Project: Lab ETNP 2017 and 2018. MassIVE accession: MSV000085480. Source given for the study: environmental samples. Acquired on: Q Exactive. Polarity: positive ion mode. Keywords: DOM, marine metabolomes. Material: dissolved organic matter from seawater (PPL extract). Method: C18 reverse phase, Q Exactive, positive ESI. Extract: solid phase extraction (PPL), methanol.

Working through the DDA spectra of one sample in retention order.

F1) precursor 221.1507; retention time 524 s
81.0701/7 "C6H9+"
90.9767/13
93.0699/6 "C7H9+"
95.0492/5 "C6H7O+"
95.0856/8 "C7H11+"
99.0442/5 "C5H7O2+"
105.0698/10 "C8H9+"
107.0856/8 "C8H11+"
109.0648/6 "C7H9O+"
119.0858/14 "C9H11+"
121.1012/9 "C9H13+"
123.0801/7 "C8H11O+ (loss of C6H10O)"
133.0648/4 "C9H9O+ (loss of C5H12O)"
133.1014/11 "C10H13+ (loss of C4H8O2)"
135.1168/6 "C10H15+ (loss of C4H6O2)"
137.0962/6 "C9H13O+ (loss of C5H8O)"
145.1013/6 "C11H13+ (loss of C3H8O2)"
147.1169/10 "C11H15+ (loss of C3H6O2)"
159.1162/6 "C12H15+ (loss of C2H6O2)"
161.0963/14 "C11H13O+ (loss of C3H8O)"
161.1324/16 "C12H17+ (loss of C2H4O2)"
163.1114/9 "C11H15O+ (loss of C3H6O)"
165.0550/5
165.0911/6 "C10H13O2+ (loss of C4H8)"
175.0279/6
175.1122/9 "C12H15O+ (loss of C2H6O)"
175.1482/13 "C13H19+ (loss of CH2O2)"
179.1070/5 "C11H15O2+ (loss of C3H6)"
185.1328/6 "C14H17+ (loss of 2 H2O)"
193.0383/6
193.1227/4 "C12H17O2+ (loss of C2H4)"
193.1585/7 "C13H21O+ (loss of CO)"
203.1062/10
203.1432/18 "C14H19O+ (loss of H2O)"
203.1802/5
221.1522/100 "C14H21O2+ precursor"
Result: Ion formula C14H21O2+; adduct and structure open.

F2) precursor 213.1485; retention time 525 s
81.0701/6 "C6H9+"
83.0857/8 "C6H11+"
84.9597/3
88.0757/2
93.0698/4
95.0855/4
99.0804/4
107.0855/3
109.0649/6 "C7H9O+"
109.1013/3
111.0804/4 "C7H11O+"
121.1011/3
127.0754/100 "C7H11O2+ (loss of C5H10O)"
135.1168/5 "C10H15+ (loss of C2H6O3)"
139.0754/13 "C8H11O2+ (loss of C4H10O)"
149.1324/2
153.1276/3
167.1430/3
171.1380/3
172.1700/3
177.1270/3
195.1380/51 "C12H19O2+ (loss of H2O)"
213.1494/12 "C12H21O3+ precursor"
Result: Ion formula C12H21O3+; adduct and structure open.

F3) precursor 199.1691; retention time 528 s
79.0544/10 "C6H7+"
81.0700/90 "C6H9+"
83.0856/22 "C6H11+"
85.0648/14 "C5H9O+"
91.0542/3
93.0699/26 "C7H9+"
95.0855/30 "C7H11+"
97.0076/3
97.0649/3
97.1012/7 "C7H13+"
99.0804/12 "C6H11O+"
106.9918/5
107.0855/48 "C8H11+ (loss of C4H12O2)"
109.1012/11 "C8H13+ (loss of C4H10O2)"
111.0806/4 "C7H11O+ (loss of C5H12O)"
111.1167/4 "C8H15+ (loss of C4H8O2)"
116.1070/14
117.1104/13
121.1012/33 "C9H13+ (loss of C3H10O2)"
123.1168/33 "C9H15+ (loss of C3H8O2)"
125.0025/11
125.0961/6 "C8H13O+ (loss of C4H10O)"
135.1168/13 "C10H15+ (loss of C2H8O2)"
137.1321/6 "C10H17+ (loss of C2H6O2)"
143.0855/3
157.1012/3
158.0028/6
158.1541/17
163.1480/38 "C12H19+ (loss of 2 H2O)"
171.1173/2
176.0138/5
181.1587/3
199.1694/100 "C12H23O2+ precursor"
Result: Ion formula C12H23O2+; adduct and structure open.

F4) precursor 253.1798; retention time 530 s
81.0700/19 "C6H9+"
83.0857/9 "C6H11+"
85.0649/9 "C5H9O+"
93.0699/12 "C7H9+"
95.0492/10 "C6H7O+"
95.0855/29 "C7H11+"
97.0649/18 "C6H9O+"
105.0698/12 "C8H9+"
107.0855/29 "C8H11+"
109.0647/10 "C7H9O+"
109.1012/23 "C8H13+"
119.0855/37 "C9H11+"
121.0648/8 "C8H9O+"
121.1012/40 "C9H13+"
123.0805/13 "C8H11O+"
125.0960/11 "C8H13O+"
127.0754/14 "C7H11O2+"
133.1011/46 "C10H13+"
135.1167/14 "C10H15+"
137.0961/14 "C9H13O+"
147.1168/19 "C11H15+"
157.1012/14 "C12H13+ (loss of C3H12O3)"
159.1168/37 "C12H15+ (loss of C3H10O3)"
161.0960/10
173.1327/16 "C13H17+ (loss of C2H8O3)"
175.1480/41 "C13H19+ (loss of C2H6O3)"
177.1273/21 "C12H17O+ (loss of C3H8O2)"
179.1064/18 "C11H15O2+ (loss of C4H10O)"
189.1640/13 "C14H21+ (loss of CH2O2 + H2O)"
193.1582/11 "C13H21O+ (loss of C2H4O2)"
199.1480/29 "C15H19+ (loss of 3 H2O)"
207.1009/9
217.1589/100 "C15H21O+ (loss of 2 H2O)"
235.1342/9
235.1693/60 "C15H23O2+ (loss of H2O)"
253.1796/21 "C15H25O3+ precursor"
Result: Likely formula C15H24O3 ([M+H]+, ion C15H25O3+).

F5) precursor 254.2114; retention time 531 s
81.0700/25 "C6H9+"
83.0855/19 "C6H11+"
85.1013/6 "C6H13+"
93.0700/13 "C7H9+"
95.0855/35 "C7H11+"
97.0648/6 "C6H9O+"
97.1011/12 "C7H13+"
100.1121/19 "C6H14N+"
107.0856/13 "C8H11+"
109.1012/27 "C8H13+"
111.0803/6 "C7H11O+"
111.1170/6 "C8H15+"
119.0856/7 "C9H11+"
121.1012/18 "C9H13+"
124.1123/9 "C8H14N+"
127.0752/6 "C7H11O2+"
127.1118/33 "C8H15O+"
134.1045/8
135.1167/19 "C10H15+"
138.1274/12 "C9H16N+"
149.1327/9 "C11H17+"
152.1432/18 "C10H18N+"
155.1066/27 "C9H15O2+ (loss of C6H13N)"
159.1167/5 "C12H15+ (loss of C3H13NO2)"
160.1201/5
166.1594/11 "C11H20N+ (loss of C4H8O2)"
176.1512/7
191.1796/11 "C14H23+ (loss of CH5NO2)"
200.1515/6
208.2060/40 "C14H26N+ (loss of CH2O2)"
209.1898/6 "C14H25O+ (loss of CH3NO)"
218.1620/22
226.2172/5 "C14H28NO+ (loss of CO)"
236.1727/17
236.2010/10 "C15H26NO+ (loss of H2O)"
254.2114/100 "C15H28NO2+ precursor"
Result: Ion formula C15H28NO2+; adduct and structure open.

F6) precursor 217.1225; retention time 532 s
77.0058/27
81.0700/2 "C6H9+"
83.0856/12 "C6H11+"
85.1013/10 "C6H13+"
91.0212/17
91.0542/3 "C7H7+"
95.0492/4 "C6H7O+"
95.0855/4 "C7H11+"
97.0648/3 "C6H9O+"
97.1012/16 "C7H13+"
105.0369/8
105.0698/3 "C8H9+"
107.0492/3 "C7H7O+"
107.0856/2 "C8H11+"
109.1012/3 "C8H13+"
111.1169/11
119.0528/5
119.0857/4 "C9H11+ (loss of C5H6O2)"
121.1011/4 "C9H13+ (loss of C5H4O2)"
133.0655/3 "C9H9O+ (loss of C5H8O)"
133.1010/6 "C10H13+ (loss of C4H4O2)"
143.0858/5 "C11H11+ (loss of C3H6O2)"
145.0646/2 "C10H9O+ (loss of C4H8O)"
147.0805/21 "C10H11O+ (loss of C4H6O)"
157.1011/7 "C12H13+ (loss of C2H4O2)"
159.1167/6 "C12H15+ (loss of C2H2O2)"
161.0961/13 "C11H13O+ (loss of C3H4O)"
171.0805/7 "C12H11O+ (loss of C2H6O)"
171.1167/6 "C13H15+ (loss of CH2O2)"
173.1326/3 "C13H17+ (loss of CO2)"
175.1117/12 "C12H15O+ (loss of C2H2O)"
189.0909/36 "C12H13O2+ (loss of C2H4)"
189.1271/4 "C13H17O+ (loss of CO)"
199.1118/11 "C14H15O+ (loss of H2O)"
199.1480/6
217.1226/100 "C14H17O2+ precursor"
Result: Ion formula C14H17O2+; adduct and structure open.

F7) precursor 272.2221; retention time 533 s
81.0701/8 "C6H9+"
83.0857/4
85.1014/3
93.0698/5 "C7H9+"
95.0855/15 "C7H11+"
97.0650/3
97.1012/4 "C7H13+"
107.0856/6 "C8H11+"
109.1012/12 "C8H13+"
111.0804/3
111.1169/3
119.0855/3
121.1013/9 "C9H13+"
123.1169/3
124.1123/2
127.1118/7 "C8H15O+"
133.1014/3
135.1169/10 "C10H15+"
138.1274/6 "C9H16N+"
145.1011/4 "C11H13+"
149.1326/3
151.1120/8
152.1434/8 "C10H18N+"
155.1068/4 "C9H15O2+"
166.1589/4 "C11H20N+"
191.1794/10 "C14H23+ (loss of CH7NO3)"
195.1378/4
201.1637/3
208.2062/23 "C14H26N+ (loss of CH2O2 + H2O)"
209.1900/3
211.2054/3
218.1906/4
226.2160/4
236.2012/5 "C15H26NO+ (loss of 2 H2O)"
237.1850/24 "C15H25O2+ (loss of H2O + NH3)"
254.2116/100 "C15H28NO2+ (loss of H2O)"
Result: Likely formula C15H29NO3 ([M+H]+, ion C15H30NO3+).
Chance of each structure for C15H29NO3 [M+H]+: 16% 15-amino-15-oxopentadecanoic acid, NC(=O)CCCCCCCCCCCCCC(=O)O (in silico) | 84% something else

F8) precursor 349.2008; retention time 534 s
81.0702/8 "C6H9+"
95.0855/10 "C7H11+"
107.0855/8 "C8H11+"
109.1013/9 "C8H13+"
119.0858/10 "C9H11+"
121.1014/11 "C9H13+"
133.1011/10 "C10H13+"
153.0162/15
157.1012/12 "C12H13+"
159.1172/11 "C12H15+"
161.0961/8 "C11H13O+"
169.1008/9 "C13H13+"
171.1176/11 "C13H15+"
173.0964/14 "C12H13O+"
175.1118/9 "C12H15O+"
183.1170/10 "C14H15+"
185.1324/8 "C14H17+"
187.1116/10 "C13H15O+"
193.0861/14 "C11H13O3+"
197.1325/14 "C15H17+"
203.1068/15 "C13H15O2+"
211.1120/9
211.1487/15 "C16H19+"
219.1017/18 "C13H15O3+"
221.1178/10 "C13H17O3+"
229.1234/13
243.1376/8 "C16H19O2+"
257.1537/28 "C17H21O2+ (loss of C3H8O3)"
261.1491/9 "C16H21O3+ (loss of C4H8O2)"
271.1697/8 "C18H23O2+ (loss of C2H6O3)"
275.1641/12 "C17H23O3+ (loss of C3H6O2)"
285.1850/23 "C19H25O2+ (loss of CH2O2 + H2O)"
303.1959/16 "C19H27O3+ (loss of CH2O2)"
313.1797/21 "C20H25O3+ (loss of 2 H2O)"
331.1902/31 "C20H27O4+ (loss of H2O)"
349.1995/100 "C20H29O5+ precursor"
Result: Likely formula C20H28O5 ([M+H]+, ion C20H29O5+).
